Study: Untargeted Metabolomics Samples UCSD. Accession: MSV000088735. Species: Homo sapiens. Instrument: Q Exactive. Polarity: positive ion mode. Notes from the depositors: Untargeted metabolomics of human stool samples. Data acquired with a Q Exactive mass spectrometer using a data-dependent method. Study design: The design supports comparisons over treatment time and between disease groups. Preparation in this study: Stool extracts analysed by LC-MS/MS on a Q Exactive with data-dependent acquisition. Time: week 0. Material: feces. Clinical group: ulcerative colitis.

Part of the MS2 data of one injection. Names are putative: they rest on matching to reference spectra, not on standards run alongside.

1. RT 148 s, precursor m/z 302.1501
#1 m_z=70.0654 intensity=223
#2 m_z=114.0551 intensity=220
#3 m_z=116.0708 intensity=228
#4 m_z=132.0811 intensity=214 label=C9H10N+ (loss of C7H10N2O3)
#5 m_z=143.1182 intensity=137
#6 m_z=144.0811 intensity=154 label=C10H10N+ (loss of C6H10N2O3)
#7 m_z=159.0918 intensity=999 label=C10H11N2+ (loss of C6H9NO3)
#8 m_z=170.0602 intensity=260 label=C11H8NO+ (loss of C5H12N2O2)
#9 m_z=239.0002 intensity=238
#10 m_z=285.1234 intensity=524 label=C16H17N2O3+ (loss of NH3)
-> Formula C16H19N3O3, ion [M+H]+. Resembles trp-pro (c1cccc2[nH]cc(CC(N)C(=O)N3CCCC3C(=O)O)c12) but not peak for peak; possibly an isomer.

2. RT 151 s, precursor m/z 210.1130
#1 m_z=87.0442 intensity=56 label=C4H7O2+ (loss of C7H9NO)
#2 m_z=96.0809 intensity=54 label=C6H10N+ (loss of C5H6O3)
#3 m_z=124.0760 intensity=999 label=C7H10NO+ (loss of C4H6O2)
#4 m_z=126.0915 intensity=72 label=C7H12NO+ (loss of C4H4O2)
#5 m_z=138.0916 intensity=386 label=C8H12NO+ (loss of C3H4O2)
#6 m_z=166.1229 intensity=113 label=C10H16NO+ (loss of CO2)
#7 m_z=176.1073 intensity=44
#8 m_z=192.1022 intensity=47 label=C11H14NO2+ (loss of H2O)
#9 m_z=194.1179 intensity=166
#10 m_z=210.1122 intensity=121 label=precursor
-> C11H16NO3+; most likely C11H15NO3 as [M+H]+. No structure assigned.

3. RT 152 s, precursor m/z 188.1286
#1 m_z=71.0494 intensity=97 label=C4H7O+ (loss of C5H11NO2)
#2 m_z=110.0965 intensity=401 label=C7H12N+ (loss of C2H6O3)
#3 m_z=111.0805 intensity=120 label=C7H11O+ (loss of C2H7NO2)
#4 m_z=125.0963 intensity=80 label=C8H13O+ (loss of CH5NO2)
#5 m_z=138.0917 intensity=999 label=C8H12NO+ (loss of CH6O2)
#6 m_z=140.1074 intensity=148 label=C8H14NO+ (loss of CH4O2)
#7 m_z=153.0911 intensity=73 label=C9H13O2+ (loss of H2O + NH3)
#8 m_z=156.1020 intensity=393 label=C8H14NO2+ (loss of CH4O)
#9 m_z=170.1178 intensity=512 label=C9H16NO2+ (loss of H2O)
#10 m_z=171.1211 intensity=74
-> C9H18NO3+; most likely C9H17NO3 as [M+H]+. No structure assigned.

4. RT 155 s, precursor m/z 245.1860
#1 m_z=55.0547 intensity=57 label=C4H7+ (loss of C8H18N2O3)
#2 m_z=72.0810 intensity=999 label=C4H10N+ (loss of C8H15NO3)
#3 m_z=73.0844 intensity=39
#4 m_z=86.0965 intensity=304 label=C5H12N+ (loss of C7H13NO3)
#5 m_z=146.1177 intensity=678 label=C7H16NO2+ (loss of C5H9NO)
#6 m_z=147.1212 intensity=46
#7 m_z=185.1651 intensity=24
#8 m_z=245.1859 intensity=72 label=precursor
-> C12H25N2O3+; most likely C12H24N2O3 as [M+H]+. No structure assigned.

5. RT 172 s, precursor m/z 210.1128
#1 m_z=123.0807 intensity=69 label=C8H11O+ (loss of C3H5NO2)
#2 m_z=124.0760 intensity=999 label=C7H10NO+ (loss of C4H6O2)
#3 m_z=125.0793 intensity=66
#4 m_z=146.0300 intensity=48
#5 m_z=164.1072 intensity=164 label=C10H14NO+ (loss of CH2O2)
#6 m_z=165.0909 intensity=83 label=C10H13O2+ (loss of CH3NO)
#7 m_z=168.0770 intensity=54
#8 m_z=192.1023 intensity=105 label=C11H14NO2+ (loss of H2O)
#9 m_z=194.1179 intensity=45
#10 m_z=210.1127 intensity=381 label=precursor
-> C11H16NO3+; most likely C11H15NO3 as [M+H]+. No structure assigned.

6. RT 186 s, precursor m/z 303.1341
#1 m_z=90.9766 intensity=178
#2 m_z=95.0856 intensity=65 label=C7H11+
#3 m_z=124.0760 intensity=104 label=C7H10NO+ (loss of C9H9NO3)
#4 m_z=138.0915 intensity=105 label=C8H12NO+ (loss of C8H7NO3)
#5 m_z=166.0863 intensity=257 label=C9H12NO2+ (loss of C7H7NO2)
#6 m_z=180.1021 intensity=999 label=C10H14NO2+ (loss of C6H5NO2)
#7 m_z=245.1280 intensity=79 label=C14H17N2O2+ (loss of C2H2O2)
#8 m_z=245.1645 intensity=149
#9 m_z=258.1128 intensity=61 label=C15H16NO3+ (loss of CH3NO)
#10 m_z=287.1387 intensity=136
-> Best ion formula, uncertain: C16H19N2O4+.

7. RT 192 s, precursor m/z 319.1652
#1 m_z=124.0759 intensity=43 label=C7H10NO+ (loss of C10H13NO3)
#2 m_z=148.0759 intensity=894 label=C9H10NO+ (loss of C8H13NO3)
#3 m_z=149.0792 intensity=85
#4 m_z=166.0863 intensity=999 label=C9H12NO2+ (loss of C8H11NO2)
#5 m_z=167.0896 intensity=90
#6 m_z=194.0815 intensity=497 label=C10H12NO3+ (loss of C7H11NO)
#7 m_z=195.0848 intensity=57
#8 m_z=273.1596 intensity=267 label=C16H21N2O2+ (loss of CH2O2)
#9 m_z=274.1631 intensity=54
#10 m_z=301.1546 intensity=143 label=C17H21N2O3+ (loss of H2O)
-> C17H23N2O4+; most likely C17H22N2O4 as [M+H]+. No structure assigned.

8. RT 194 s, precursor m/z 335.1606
#1 m_z=90.9767 intensity=102
#2 m_z=138.0918 intensity=80 label=C8H12NO+ (loss of C9H11NO4)
#3 m_z=229.1339 intensity=63 label=C14H17N2O+ (loss of C3H6O4)
#4 m_z=257.1284 intensity=999 label=C15H17N2O2+ (loss of C2H6O3)
#5 m_z=258.1321 intensity=184
#6 m_z=259.1441 intensity=88 label=C15H19N2O2+ (loss of C2H4O3)
#7 m_z=285.1235 intensity=229 label=C16H17N2O3+ (loss of CH6O2)
#8 m_z=286.1270 intensity=73
#9 m_z=303.1338 intensity=753 label=C16H19N2O4+ (loss of CH4O)
#10 m_z=304.1374 intensity=139
-> C17H23N2O5+; most likely C17H22N2O5 as [M+H]+. No structure assigned.
